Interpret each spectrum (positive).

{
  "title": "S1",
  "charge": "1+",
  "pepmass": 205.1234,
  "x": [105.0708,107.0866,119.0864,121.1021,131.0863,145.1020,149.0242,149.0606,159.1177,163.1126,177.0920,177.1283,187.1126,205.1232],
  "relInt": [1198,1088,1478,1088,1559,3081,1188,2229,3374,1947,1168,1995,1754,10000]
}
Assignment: The ion is C13H17O2+. Estimated probability 1.00. Eluted at 8.5 min.
Peaks: m/z 205.1232 C13H17O2+ (precursor); m/z 187.1126 C13H15O+ (H2O lost); m/z 177.1283 C12H17O+ (CO lost); m/z 177.0920 C11H13O2+ (C2H4 lost); m/z 163.1126 C11H15O+ (C2H2O lost); m/z 159.1177 C12H15+ (CH2O2 lost); m/z 149.0606 C9H9O2+ (C4H8 lost); m/z 145.1020 C11H13+ (C2H4O2 lost); m/z 131.0863 C10H11+ (C3H6O2 lost); m/z 119.0864 C9H11+ (C4H6O2 lost); m/z 107.0866 C8H11+ (C5H6O2 lost); m/z 105.0708 C8H9+

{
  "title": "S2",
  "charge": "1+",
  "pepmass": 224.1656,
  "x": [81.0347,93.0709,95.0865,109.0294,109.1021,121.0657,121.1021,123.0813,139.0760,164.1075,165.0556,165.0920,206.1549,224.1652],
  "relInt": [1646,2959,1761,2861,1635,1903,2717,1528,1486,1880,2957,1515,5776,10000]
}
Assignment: The ion is C13H22NO2+. Estimated probability 1.00. Eluted at 8.5 min.
Peaks: m/z 224.1652 C13H22NO2+ (precursor); m/z 206.1549 C13H20NO+ (H2O lost); m/z 165.0920 C10H13O2+ (C3H9N lost); m/z 164.1075 C10H14NO+ (C3H8O lost); m/z 139.0760 C8H11O2+ (C5H11N lost); m/z 121.0657 C8H9O+; m/z 109.1021 C8H13+; m/z 109.0294 C6H5O2+; m/z 95.0865 C7H11+; m/z 93.0709 C7H9+; m/z 81.0347 C5H5O+

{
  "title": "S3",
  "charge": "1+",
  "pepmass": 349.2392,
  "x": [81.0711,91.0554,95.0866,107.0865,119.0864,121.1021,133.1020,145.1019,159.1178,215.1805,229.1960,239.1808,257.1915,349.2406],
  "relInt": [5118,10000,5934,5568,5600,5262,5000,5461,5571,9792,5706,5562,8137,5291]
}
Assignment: The ion is C21H33O4+. Estimated probability 1.00. Eluted at 8.5 min.
Peaks: m/z 349.2406 C21H33O4+ (precursor); m/z 257.1915 C18H25O+ (C3H8O3 lost); m/z 239.1808 C18H23+; m/z 229.1960 C17H25+; m/z 215.1805 C16H23+; m/z 159.1178 C12H15+; m/z 145.1019 C11H13+; m/z 119.0864 C9H11+; m/z 107.0865 C8H11+; m/z 95.0866 C7H11+; m/z 91.0554 C7H7+; m/z 81.0711 C6H9+

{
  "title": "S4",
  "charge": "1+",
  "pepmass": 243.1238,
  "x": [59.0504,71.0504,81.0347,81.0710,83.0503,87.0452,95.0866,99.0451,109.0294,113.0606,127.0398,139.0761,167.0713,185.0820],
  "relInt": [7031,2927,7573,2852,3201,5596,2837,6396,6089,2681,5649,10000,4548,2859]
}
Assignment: The ion is C12H19O5+. Estimated probability 1.00. Eluted at 8.6 min.
Candidates for C12H18O5 [M+H]+, with the chance of each: CC1(C)OC2CC3OC(C)(C)OC3C(=O)C2O1 10%; other 90%
Peaks: m/z 185.0820 C9H13O4+ (C3H6O lost); m/z 167.0713 C9H11O3+ (C3H8O2 lost); m/z 139.0761 C8H11O2+; m/z 127.0398 C6H7O3+; m/z 113.0606 C6H9O2+; m/z 109.0294 C6H5O2+; m/z 99.0451 C5H7O2+; m/z 95.0866 C7H11+; m/z 87.0452 C4H7O2+; m/z 83.0503 C5H7O+; m/z 81.0710 C6H9+; m/z 81.0347 C5H5O+; m/z 71.0504 C4H7O+; m/z 59.0504 C3H7O+

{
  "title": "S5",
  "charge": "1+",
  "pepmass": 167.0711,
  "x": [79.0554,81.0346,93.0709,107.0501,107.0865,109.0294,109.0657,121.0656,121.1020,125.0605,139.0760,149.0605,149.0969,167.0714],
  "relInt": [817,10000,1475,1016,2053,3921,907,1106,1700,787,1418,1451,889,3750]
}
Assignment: The ion is C9H11O3+. Estimated probability 1.00. May be an in-source fragment of S4. Eluted at 8.6 min.
Peaks: m/z 167.0714 C9H11O3+ (precursor); m/z 149.0605 C9H9O2+ (H2O lost); m/z 139.0760 C8H11O2+ (CO lost); m/z 125.0605 C7H9O2+ (C2H2O lost); m/z 121.0656 C8H9O+ (CH2O2 lost); m/z 109.0657 C7H9O+ (C2H2O2 lost); m/z 109.0294 C6H5O2+ (C3H6O lost); m/z 107.0501 C7H7O+ (C2H4O2 lost); m/z 93.0709 C7H9+ (C2H2O3 lost); m/z 81.0346 C5H5O+ (C4H6O2 lost); m/z 79.0554 C6H7+ (C3H4O3 lost)

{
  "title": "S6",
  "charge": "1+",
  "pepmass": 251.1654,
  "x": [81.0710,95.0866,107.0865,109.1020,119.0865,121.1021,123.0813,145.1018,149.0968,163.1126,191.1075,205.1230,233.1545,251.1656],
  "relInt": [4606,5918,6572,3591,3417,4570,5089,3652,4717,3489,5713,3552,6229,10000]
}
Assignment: Level 3: related to the [M+H]+ ion of 1,7,7-Trimethyl-1,2,3,3a,5a,6,7,8-Octahydrocyclopenta[c]pentalene-4-Carboxylic Acid, CC1CCC2C(C(=O)O)=CC3CC(C)(C)CC132, with +O (+15.9949 Da). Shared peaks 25, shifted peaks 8. That gives C15H22O3 ([M+H]+). The link is tentative. Eluted at 8.6 min.
Peaks: m/z 251.1656 C15H23O3+ (precursor); m/z 233.1545 C15H21O2+ (H2O lost); m/z 205.1230 C13H17O2+ (C2H6O lost); m/z 191.1075 C12H15O2+ (C3H8O lost); m/z 163.1126 C11H15O+ (C4H8O2 lost); m/z 149.0968 C10H13O+; m/z 145.1018 C11H13+; m/z 119.0865 C9H11+; m/z 109.1020 C8H13+; m/z 107.0865 C8H11+; m/z 95.0866 C7H11+; m/z 81.0710 C6H9+

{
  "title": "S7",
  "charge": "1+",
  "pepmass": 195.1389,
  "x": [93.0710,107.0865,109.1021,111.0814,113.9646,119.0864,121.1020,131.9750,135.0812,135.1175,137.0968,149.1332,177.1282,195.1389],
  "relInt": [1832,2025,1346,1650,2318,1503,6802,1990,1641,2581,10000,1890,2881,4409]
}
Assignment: The ion is C12H19O2+. Estimated probability 1.00. Eluted at 8.6 min.
Peaks: m/z 195.1389 C12H19O2+ (precursor); m/z 177.1282 C12H17O+ (H2O lost); m/z 149.1332 C11H17+ (CH2O2 lost); m/z 137.0968 C9H13O+ (C3H6O lost); m/z 135.1175 C10H15+ (C2H4O2 lost); m/z 119.0864 C9H11+ (C3H8O2 lost); m/z 111.0814 C7H11O+ (C5H8O lost); m/z 109.1021 C8H13+ (C4H6O2 lost); m/z 107.0865 C8H11+ (C4H8O2 lost); m/z 93.0710 C7H9+

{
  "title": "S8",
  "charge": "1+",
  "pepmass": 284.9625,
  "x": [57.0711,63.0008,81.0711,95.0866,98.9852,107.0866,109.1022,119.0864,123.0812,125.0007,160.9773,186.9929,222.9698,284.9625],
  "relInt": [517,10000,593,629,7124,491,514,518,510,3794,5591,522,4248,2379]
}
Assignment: Ion C6H13Cl3O4P+, likely [M+H]+ of C6H12Cl3O4P; structure open. Estimated probability 0.96. Eluted at 8.6 min.
Candidates for C6H12Cl3O4P [M+H]+, with the chance of each: Tris(2-chloroethyl) phosphate, O=P(OCCCl)(OCCCl)OCCCl 35%; other 65%
Peaks: m/z 284.9625 C6H13Cl3O4P+ (precursor); m/z 81.0711 C6H9+; m/z 63.0008 C2H4Cl+; m/z 57.0711 C4H9+

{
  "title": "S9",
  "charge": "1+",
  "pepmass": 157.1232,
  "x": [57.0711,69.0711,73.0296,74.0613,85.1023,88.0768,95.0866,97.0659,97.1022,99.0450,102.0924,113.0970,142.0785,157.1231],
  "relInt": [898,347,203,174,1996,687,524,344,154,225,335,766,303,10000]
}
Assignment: The ion is C9H17O2+. Estimated probability 1.00. Eluted at 8.6 min.
Peaks: m/z 157.1231 C9H17O2+ (precursor); m/z 113.0970 C7H13O+ (C2H4O lost); m/z 99.0450 C5H7O2+ (C4H10 lost); m/z 97.1022 C7H13+ (C2H4O2 lost); m/z 97.0659 C6H9O+ (C3H8O lost); m/z 95.0866 C7H11+ (C2H6O2 lost); m/z 85.1023 C6H13+ (C3H4O2 lost); m/z 73.0296 C3H5O2+ (C6H12 lost); m/z 69.0711 C5H9+ (C4H8O2 lost); m/z 57.0711 C4H9+

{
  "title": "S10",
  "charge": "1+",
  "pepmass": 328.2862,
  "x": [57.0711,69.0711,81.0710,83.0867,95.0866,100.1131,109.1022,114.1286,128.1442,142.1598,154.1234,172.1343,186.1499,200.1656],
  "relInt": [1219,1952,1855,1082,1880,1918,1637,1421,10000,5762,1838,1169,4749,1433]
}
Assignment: The ion is C19H38NO3+. Estimated probability 1.00. Eluted at 8.6 min.
Peaks: m/z 200.1656 C11H22NO2+; m/z 186.1499 C10H20NO2+; m/z 172.1343 C9H18NO2+; m/z 154.1234 C9H16NO+; m/z 109.1022 C8H13+; m/z 95.0866 C7H11+; m/z 83.0867 C6H11+; m/z 81.0710 C6H9+; m/z 69.0711 C5H9+; m/z 57.0711 C4H9+

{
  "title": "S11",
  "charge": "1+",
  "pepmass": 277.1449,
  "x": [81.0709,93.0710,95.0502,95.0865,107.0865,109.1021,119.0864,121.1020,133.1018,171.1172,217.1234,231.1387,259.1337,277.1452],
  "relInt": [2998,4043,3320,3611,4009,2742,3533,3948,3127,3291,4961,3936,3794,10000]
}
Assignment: The ion is C16H21O4+. Estimated probability 0.96. Eluted at 8.6 min.
Peaks: m/z 277.1452 C16H21O4+ (precursor); m/z 259.1337 C16H19O3+ (H2O lost); m/z 231.1387 C15H19O2+ (CH2O2 lost); m/z 217.1234 C14H17O2+ (C2H4O2 lost); m/z 171.1172 C13H15+; m/z 119.0864 C9H11+; m/z 109.1021 C8H13+; m/z 107.0865 C8H11+; m/z 95.0865 C7H11+; m/z 95.0502 C6H7O+; m/z 93.0710 C7H9+; m/z 81.0709 C6H9+

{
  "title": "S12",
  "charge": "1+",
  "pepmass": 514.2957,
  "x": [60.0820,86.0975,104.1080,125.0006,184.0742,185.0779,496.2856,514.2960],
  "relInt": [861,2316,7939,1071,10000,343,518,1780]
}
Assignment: Level 3: LPC 18:5 | C26H44NO7P | [M+H]+. Double-bond position and branching are not determined. Eluted at 8.6 min.
Peaks: m/z 514.2960 C26H45NO7P+ (precursor); m/z 496.2856 C26H43NO6P+ (H2O lost); m/z 184.0742 C5H15NO4P+; m/z 125.0006 C2H6O4P+; m/z 104.1080 C5H14NO+; m/z 86.0975 C5H12N+; m/z 60.0820 C3H10N+

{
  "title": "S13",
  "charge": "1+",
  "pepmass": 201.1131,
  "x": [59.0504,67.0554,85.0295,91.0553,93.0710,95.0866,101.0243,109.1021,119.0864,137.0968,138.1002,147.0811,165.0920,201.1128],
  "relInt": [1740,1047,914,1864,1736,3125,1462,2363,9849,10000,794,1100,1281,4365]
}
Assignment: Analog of Azelaic acid (O=C(O)CCCCCCCC(=O)O); mass difference +12.0000, +C. 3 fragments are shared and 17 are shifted. Formula C10H16O4, [M+H]+. Treat the relationship as a lead only. Eluted at 8.6 min.
Peaks: m/z 201.1128 C10H17O4+ (precursor); m/z 165.0920 C10H13O2+ (2 H2O lost); m/z 147.0811 C10H11O+ (3 H2O lost); m/z 137.0968 C9H13O+ (CH2O2 + H2O lost); m/z 119.0864 C9H11+ (CH6O4 lost); m/z 109.1021 C8H13+ (C2H4O4 lost); m/z 95.0866 C7H11+; m/z 93.0710 C7H9+; m/z 91.0553 C7H7+; m/z 85.0295 C4H5O2+; m/z 67.0554 C5H7+; m/z 59.0504 C3H7O+

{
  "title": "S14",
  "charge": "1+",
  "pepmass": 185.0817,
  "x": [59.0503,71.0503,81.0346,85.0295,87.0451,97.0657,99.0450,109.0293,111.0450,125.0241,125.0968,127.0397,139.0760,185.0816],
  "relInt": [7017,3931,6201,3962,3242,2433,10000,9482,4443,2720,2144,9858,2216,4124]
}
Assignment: The ion is C9H13O4+. Estimated probability 1.00. Eluted at 8.7 min.
Peaks: m/z 185.0816 C9H13O4+ (precursor); m/z 139.0760 C8H11O2+ (CH2O2 lost); m/z 127.0397 C6H7O3+ (C3H6O lost); m/z 125.0241 C6H5O3+ (C3H8O lost); m/z 111.0450 C6H7O2+ (C3H6O2 lost); m/z 109.0293 C6H5O2+ (C3H8O2 lost); m/z 99.0450 C5H7O2+ (C4H6O2 lost); m/z 97.0657 C6H9O+ (C3H4O3 lost); m/z 87.0451 C4H7O2+ (C5H6O2 lost); m/z 85.0295 C4H5O2+; m/z 81.0346 C5H5O+; m/z 71.0503 C4H7O+; m/z 59.0503 C3H7O+

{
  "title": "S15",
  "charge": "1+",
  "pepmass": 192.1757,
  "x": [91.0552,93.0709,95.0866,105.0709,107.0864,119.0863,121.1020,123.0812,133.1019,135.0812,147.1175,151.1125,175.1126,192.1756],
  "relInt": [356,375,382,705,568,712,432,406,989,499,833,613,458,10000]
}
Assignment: The ion is C13H22N+. Estimated probability 0.99. Eluted at 8.7 min.
Peaks: m/z 192.1756 C13H22N+ (precursor); m/z 147.1175 C11H15+ (C2H7N lost); m/z 119.0863 C9H11+ (C4H11N lost); m/z 107.0864 C8H11+ (C5H11N lost); m/z 105.0709 C8H9+ (C5H13N lost); m/z 95.0866 C7H11+ (C6H11N lost); m/z 93.0709 C7H9+ (C6H13N lost); m/z 91.0552 C7H7+

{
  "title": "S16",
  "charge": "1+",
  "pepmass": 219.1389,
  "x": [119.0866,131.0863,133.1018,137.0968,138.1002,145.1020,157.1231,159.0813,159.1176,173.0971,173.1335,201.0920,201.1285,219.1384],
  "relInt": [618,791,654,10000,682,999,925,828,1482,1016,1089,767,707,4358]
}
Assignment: The ion is C14H19O2+. Estimated probability 1.00. Eluted at 8.7 min.
Peaks: m/z 219.1384 C14H19O2+ (precursor); m/z 201.1285 C14H17O+ (H2O lost); m/z 173.1335 C13H17+ (CH2O2 lost); m/z 173.0971 C12H13O+ (C2H6O lost); m/z 159.1176 C12H15+ (C2H4O2 lost); m/z 159.0813 C11H11O+ (C3H8O lost); m/z 145.1020 C11H13+ (C3H6O2 lost); m/z 137.0968 C9H13O+ (C5H6O lost); m/z 131.0863 C10H11+ (C4H8O2 lost); m/z 119.0866 C9H11+

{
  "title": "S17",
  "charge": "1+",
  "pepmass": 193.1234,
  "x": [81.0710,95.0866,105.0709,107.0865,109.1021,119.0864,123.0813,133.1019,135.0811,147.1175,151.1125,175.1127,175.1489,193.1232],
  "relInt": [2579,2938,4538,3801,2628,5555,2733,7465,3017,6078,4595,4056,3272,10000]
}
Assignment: The ion is C12H17O2+. Estimated probability 1.00. Eluted at 8.7 min.
Peaks: m/z 193.1232 C12H17O2+ (precursor); m/z 175.1127 C12H15O+ (H2O lost); m/z 151.1125 C10H15O+ (C2H2O lost); m/z 147.1175 C11H15+ (CH2O2 lost); m/z 119.0864 C9H11+ (C3H6O2 lost); m/z 109.1021 C8H13+ (C4H4O2 lost); m/z 107.0865 C8H11+ (C4H6O2 lost); m/z 105.0709 C8H9+ (C4H8O2 lost); m/z 95.0866 C7H11+ (C5H6O2 lost); m/z 81.0710 C6H9+

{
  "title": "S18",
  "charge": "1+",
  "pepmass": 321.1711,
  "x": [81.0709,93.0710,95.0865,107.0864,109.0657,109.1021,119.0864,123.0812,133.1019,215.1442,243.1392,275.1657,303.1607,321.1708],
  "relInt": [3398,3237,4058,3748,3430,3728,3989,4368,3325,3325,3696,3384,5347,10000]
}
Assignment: The ion is C18H25O5+. Estimated probability 1.00. Eluted at 8.7 min.
Peaks: m/z 321.1708 C18H25O5+ (precursor); m/z 303.1607 C18H23O4+ (H2O lost); m/z 275.1657 C17H23O3+ (CH2O2 lost); m/z 243.1392 C16H19O2+ (C2H6O3 lost); m/z 215.1442 C15H19O+; m/z 119.0864 C9H11+; m/z 109.1021 C8H13+; m/z 109.0657 C7H9O+; m/z 107.0864 C8H11+; m/z 95.0865 C7H11+; m/z 93.0710 C7H9+; m/z 81.0709 C6H9+

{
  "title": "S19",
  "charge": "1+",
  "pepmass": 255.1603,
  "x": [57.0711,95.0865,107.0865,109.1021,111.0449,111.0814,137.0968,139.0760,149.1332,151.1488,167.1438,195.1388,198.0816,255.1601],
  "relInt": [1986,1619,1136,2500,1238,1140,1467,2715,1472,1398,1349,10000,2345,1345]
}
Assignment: The ion is C14H23O4+. Estimated probability 0.99. Eluted at 8.7 min.
Peaks: m/z 255.1601 C14H23O4+ (precursor); m/z 195.1388 C12H19O2+ (C2H4O2 lost); m/z 167.1438 C11H19O+ (C3H4O3 lost); m/z 151.1488 C11H19+; m/z 149.1332 C11H17+; m/z 139.0760 C8H11O2+; m/z 137.0968 C9H13O+; m/z 111.0814 C7H11O+; m/z 111.0449 C6H7O2+; m/z 109.1021 C8H13+; m/z 107.0865 C8H11+; m/z 95.0865 C7H11+; m/z 57.0711 C4H9+

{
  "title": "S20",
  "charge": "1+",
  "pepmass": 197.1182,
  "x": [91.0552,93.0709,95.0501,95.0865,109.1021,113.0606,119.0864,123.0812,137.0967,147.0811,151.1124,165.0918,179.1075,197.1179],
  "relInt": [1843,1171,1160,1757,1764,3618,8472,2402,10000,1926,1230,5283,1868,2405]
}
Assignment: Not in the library, but it fragments like Methyl jasmonate (CCC=CCC1C(=O)CCC1CC(=O)OC) offset by -28.0313 = -C2H4. (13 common, 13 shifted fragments) Formula C11H16O3, [M+H]+. Treat the relationship as a lead only. Eluted at 8.8 min.
Peaks: m/z 197.1179 C11H17O3+ (precursor); m/z 179.1075 C11H15O2+ (H2O lost); m/z 165.0918 C10H13O2+ (CH4O lost); m/z 151.1124 C10H15O+ (CH2O2 lost); m/z 147.0811 C10H11O+ (CH6O2 lost); m/z 137.0967 C9H13O+ (C2H4O2 lost); m/z 119.0864 C9H11+ (C2H6O3 lost); m/z 109.1021 C8H13+ (C3H4O3 lost); m/z 95.0865 C7H11+; m/z 95.0501 C6H7O+; m/z 93.0709 C7H9+; m/z 91.0552 C7H7+

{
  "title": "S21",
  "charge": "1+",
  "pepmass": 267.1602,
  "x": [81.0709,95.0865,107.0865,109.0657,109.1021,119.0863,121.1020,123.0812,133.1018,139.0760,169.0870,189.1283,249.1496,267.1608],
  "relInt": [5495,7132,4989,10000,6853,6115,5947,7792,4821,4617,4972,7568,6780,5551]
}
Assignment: The ion is C15H23O4+. Estimated probability 1.00. Eluted at 8.8 min.
Peaks: m/z 267.1608 C15H23O4+ (precursor); m/z 249.1496 C15H21O3+ (H2O lost); m/z 189.1283 C13H17O+ (C2H6O3 lost); m/z 169.0870 C9H13O3+ (C6H10O lost); m/z 139.0760 C8H11O2+; m/z 119.0863 C9H11+; m/z 109.1021 C8H13+; m/z 109.0657 C7H9O+; m/z 107.0865 C8H11+; m/z 95.0865 C7H11+; m/z 81.0709 C6H9+

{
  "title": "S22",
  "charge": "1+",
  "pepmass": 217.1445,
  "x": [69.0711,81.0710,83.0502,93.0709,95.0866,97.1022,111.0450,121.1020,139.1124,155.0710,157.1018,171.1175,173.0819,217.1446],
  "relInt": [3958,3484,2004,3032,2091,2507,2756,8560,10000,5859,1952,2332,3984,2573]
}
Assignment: Ion C11H21O4+, likely [M+H]+ of C11H20O4; structure open. Estimated probability 0.90. Eluted at 8.8 min.
Candidates for C11H20O4 [M+H]+, with the chance of each: Undecanedioic acid, O=C(O)CCCCCCCCCC(=O)O 7%; 10-Methoxy-10-oxodecanoic acid, COC(=O)CCCCCCCCC(=O)O 6%; other 87%
Peaks: m/z 217.1446 C11H21O4+ (precursor); m/z 173.0819 C8H13O4+ (C3H8 lost); m/z 155.0710 C8H11O3+ (C3H10O lost); m/z 139.1124 C9H15O+ (C2H6O3 lost); m/z 111.0450 C6H7O2+; m/z 97.1022 C7H13+; m/z 95.0866 C7H11+; m/z 93.0709 C7H9+; m/z 83.0502 C5H7O+; m/z 81.0710 C6H9+; m/z 69.0711 C5H9+

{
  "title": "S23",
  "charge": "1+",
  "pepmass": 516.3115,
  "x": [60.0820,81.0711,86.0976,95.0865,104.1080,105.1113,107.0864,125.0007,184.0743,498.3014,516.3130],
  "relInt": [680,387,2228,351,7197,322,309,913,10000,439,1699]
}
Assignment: Level 3: LPC 18:4 | C26H46NO7P | [M+H]+. Eluted at 8.8 min.
Peaks: m/z 516.3130 C26H47NO7P+ (precursor); m/z 498.3014 C26H45NO6P+ (H2O lost); m/z 184.0743 C5H15NO4P+; m/z 125.0007 C2H6O4P+; m/z 104.1080 C5H14NO+; m/z 86.0976 C5H12N+; m/z 60.0820 C3H10N+

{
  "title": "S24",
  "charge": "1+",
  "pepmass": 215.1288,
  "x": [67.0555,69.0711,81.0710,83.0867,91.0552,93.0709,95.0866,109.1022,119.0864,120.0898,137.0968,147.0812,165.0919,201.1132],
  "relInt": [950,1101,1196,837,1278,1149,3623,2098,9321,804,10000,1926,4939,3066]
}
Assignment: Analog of 10-Methoxy-10-oxodecanoic acid (COC(=O)CCCCCCCCC(=O)O); mass difference -2.0157, -H2. 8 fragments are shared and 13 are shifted. Ion C11H19O4+, neutral C11H18O4. The scaffold is a hypothesis. Eluted at 8.8 min.
Peaks: m/z 201.1132 C10H17O4+ (CH2 lost); m/z 165.0919 C10H13O2+ (CH6O2 lost); m/z 147.0812 C10H11O+ (CH8O3 lost); m/z 137.0968 C9H13O+ (C2H6O3 lost); m/z 119.0864 C9H11+ (C2H8O4 lost); m/z 109.1022 C8H13+; m/z 95.0866 C7H11+; m/z 93.0709 C7H9+; m/z 91.0552 C7H7+; m/z 83.0867 C6H11+; m/z 81.0710 C6H9+; m/z 69.0711 C5H9+; m/z 67.0555 C5H7+

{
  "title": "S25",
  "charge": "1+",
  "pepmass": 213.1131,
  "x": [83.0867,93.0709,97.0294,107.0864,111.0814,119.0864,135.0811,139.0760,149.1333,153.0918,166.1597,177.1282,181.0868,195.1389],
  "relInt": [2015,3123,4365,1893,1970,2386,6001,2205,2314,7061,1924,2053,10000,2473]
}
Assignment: The ion is C11H17O4+. Estimated probability 1.00. Eluted at 8.8 min.
Peaks: m/z 181.0868 C10H13O3+ (CH4O lost); m/z 153.0918 C9H13O2+ (C2H4O2 lost); m/z 139.0760 C8H11O2+ (C3H6O2 lost); m/z 119.0864 C9H11+ (C2H6O4 lost); m/z 111.0814 C7H11O+; m/z 107.0864 C8H11+; m/z 97.0294 C5H5O2+; m/z 93.0709 C7H9+; m/z 83.0867 C6H11+

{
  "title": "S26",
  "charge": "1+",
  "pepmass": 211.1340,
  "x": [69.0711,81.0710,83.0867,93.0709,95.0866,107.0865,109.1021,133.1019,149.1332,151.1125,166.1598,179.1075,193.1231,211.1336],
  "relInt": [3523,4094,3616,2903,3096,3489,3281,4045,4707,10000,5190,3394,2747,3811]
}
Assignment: Ion C12H19O3+, likely [M+H]+ of C12H18O3; structure open. Estimated probability 0.92. Eluted at 8.8 min.
Peaks: m/z 211.1336 C12H19O3+ (precursor); m/z 193.1231 C12H17O2+ (H2O lost); m/z 179.1075 C11H15O2+ (CH4O lost); m/z 151.1125 C10H15O+ (C2H4O2 lost); m/z 149.1332 C11H17+ (CH2O3 lost); m/z 109.1021 C8H13+; m/z 107.0865 C8H11+; m/z 95.0866 C7H11+; m/z 93.0709 C7H9+; m/z 83.0867 C6H11+; m/z 81.0710 C6H9+; m/z 69.0711 C5H9+

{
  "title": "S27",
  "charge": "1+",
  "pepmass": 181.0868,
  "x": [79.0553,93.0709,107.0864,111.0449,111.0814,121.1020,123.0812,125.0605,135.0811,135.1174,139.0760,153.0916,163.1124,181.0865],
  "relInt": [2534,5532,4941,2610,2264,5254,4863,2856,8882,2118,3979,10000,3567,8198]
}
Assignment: The ion is C10H13O3+. Estimated probability 1.00. Possibly an in-source product of S25. Eluted at 8.8 min.
Peaks: m/z 181.0865 C10H13O3+ (precursor); m/z 153.0916 C9H13O2+ (CO lost); m/z 139.0760 C8H11O2+ (C2H2O lost); m/z 125.0605 C7H9O2+ (C3H4O lost); m/z 111.0814 C7H11O+ (C3H2O2 lost); m/z 111.0449 C6H7O2+ (C4H6O lost); m/z 107.0864 C8H11+ (C2H2O3 lost); m/z 93.0709 C7H9+ (C3H4O3 lost); m/z 79.0553 C6H7+

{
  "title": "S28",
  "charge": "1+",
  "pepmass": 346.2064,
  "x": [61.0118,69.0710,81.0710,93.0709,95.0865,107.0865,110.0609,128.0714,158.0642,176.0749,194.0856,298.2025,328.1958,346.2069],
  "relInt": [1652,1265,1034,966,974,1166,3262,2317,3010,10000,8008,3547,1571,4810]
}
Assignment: Ion formula probably C17H32NO4S+. Estimated probability 0.87. Eluted at 8.8 min.
Peaks: m/z 346.2069 C17H32NO4S+ (precursor); m/z 328.1958 C17H30NO3S+ (H2O lost); m/z 298.2025 C16H28NO4+ (CH4S lost); m/z 194.0856 C7H16NO3S+; m/z 176.0749 C7H14NO2S+; m/z 158.0642 C7H12NOS+; m/z 128.0714 C6H10NO2+; m/z 110.0609 C6H8NO+; m/z 107.0865 C8H11+; m/z 95.0865 C7H11+; m/z 93.0709 C7H9+; m/z 81.0710 C6H9+; m/z 69.0710 C5H9+; m/z 61.0118 C2H5S+

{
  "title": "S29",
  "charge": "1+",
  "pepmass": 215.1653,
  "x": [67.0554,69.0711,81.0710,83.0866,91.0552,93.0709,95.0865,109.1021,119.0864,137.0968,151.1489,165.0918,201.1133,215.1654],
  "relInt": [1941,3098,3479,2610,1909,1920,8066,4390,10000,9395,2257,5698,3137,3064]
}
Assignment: Ion C12H23O3+, likely [M+H]+ of C12H22O3; structure open. Estimated probability 0.99. Eluted at 8.8 min.
Peaks: m/z 215.1654 C12H23O3+ (precursor); m/z 151.1489 C11H19+ (CH2O2 + H2O lost); m/z 137.0968 C9H13O+ (C3H10O2 lost); m/z 119.0864 C9H11+ (C3H12O3 lost); m/z 109.1021 C8H13+; m/z 95.0865 C7H11+; m/z 93.0709 C7H9+; m/z 91.0552 C7H7+; m/z 83.0866 C6H11+; m/z 81.0710 C6H9+; m/z 69.0711 C5H9+; m/z 67.0554 C5H7+

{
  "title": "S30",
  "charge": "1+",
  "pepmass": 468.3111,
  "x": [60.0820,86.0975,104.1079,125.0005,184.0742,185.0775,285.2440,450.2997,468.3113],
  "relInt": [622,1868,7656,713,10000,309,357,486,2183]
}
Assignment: Lipid: LPC 14:0 (C22H46NO7P, [M+H]+). Eluted at 8.9 min.
Peaks: m/z 468.3113 C22H47NO7P+ (precursor); m/z 450.2997 C22H45NO6P+ (H2O lost); m/z 184.0742 C5H15NO4P+; m/z 125.0005 C2H6O4P+; m/z 104.1079 C5H14NO+; m/z 86.0975 C5H12N+; m/z 60.0820 C3H10N+

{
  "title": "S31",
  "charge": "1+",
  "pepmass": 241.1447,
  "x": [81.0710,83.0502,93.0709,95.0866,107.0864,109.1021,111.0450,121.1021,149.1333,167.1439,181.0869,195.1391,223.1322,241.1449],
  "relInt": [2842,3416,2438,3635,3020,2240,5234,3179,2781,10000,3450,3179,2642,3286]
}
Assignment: The ion is C13H21O4+. Estimated probability 0.97. Eluted at 8.9 min.
Peaks: m/z 241.1449 C13H21O4+ (precursor); m/z 195.1391 C12H19O2+ (CH2O2 lost); m/z 181.0869 C10H13O3+ (C3H8O lost); m/z 167.1439 C11H19O+ (C2H2O3 lost); m/z 149.1333 C11H17+ (C2H4O4 lost); m/z 111.0450 C6H7O2+; m/z 109.1021 C8H13+; m/z 107.0864 C8H11+; m/z 95.0866 C7H11+; m/z 93.0709 C7H9+; m/z 83.0502 C5H7O+; m/z 81.0710 C6H9+

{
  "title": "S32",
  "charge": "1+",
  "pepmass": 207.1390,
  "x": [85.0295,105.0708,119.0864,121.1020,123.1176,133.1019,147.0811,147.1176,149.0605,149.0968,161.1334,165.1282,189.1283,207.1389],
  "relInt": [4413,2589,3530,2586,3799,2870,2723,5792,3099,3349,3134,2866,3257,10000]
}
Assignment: The ion is C13H19O2+. Estimated probability 1.00. Eluted at 8.9 min.
Peaks: m/z 207.1389 C13H19O2+ (precursor); m/z 189.1283 C13H17O+ (H2O lost); m/z 165.1282 C11H17O+ (C2H2O lost); m/z 161.1334 C12H17+ (CH2O2 lost); m/z 149.0968 C10H13O+ (C3H6O lost); m/z 149.0605 C9H9O2+ (C4H10 lost); m/z 147.1176 C11H15+ (C2H4O2 lost); m/z 147.0811 C10H11O+ (C3H8O lost); m/z 123.1176 C9H15+ (C4H4O2 lost); m/z 119.0864 C9H11+ (C4H8O2 lost); m/z 105.0708 C8H9+; m/z 85.0295 C4H5O2+

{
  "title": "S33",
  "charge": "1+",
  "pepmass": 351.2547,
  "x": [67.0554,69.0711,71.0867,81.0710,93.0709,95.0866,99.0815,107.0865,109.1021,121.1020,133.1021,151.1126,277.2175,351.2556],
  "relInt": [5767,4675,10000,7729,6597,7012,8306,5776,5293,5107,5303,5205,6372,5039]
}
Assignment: The ion is C21H35O4+. Estimated probability 1.00. Eluted at 8.9 min.
Peaks: m/z 351.2556 C21H35O4+ (precursor); m/z 277.2175 C18H29O2+ (C3H6O2 lost); m/z 151.1126 C10H15O+; m/z 109.1021 C8H13+; m/z 107.0865 C8H11+; m/z 99.0815 C6H11O+; m/z 95.0866 C7H11+; m/z 93.0709 C7H9+; m/z 81.0710 C6H9+; m/z 71.0867 C5H11+; m/z 69.0711 C5H9+; m/z 67.0554 C5H7+

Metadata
Source given for the study: environmental samples
Preparation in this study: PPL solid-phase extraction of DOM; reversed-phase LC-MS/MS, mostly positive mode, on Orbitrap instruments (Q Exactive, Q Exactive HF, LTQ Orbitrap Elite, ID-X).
Sample metadata: extract: PPL solid-phase extraction; material: algae extract 45% in marine DOM; method: laboratory 12
Dataset: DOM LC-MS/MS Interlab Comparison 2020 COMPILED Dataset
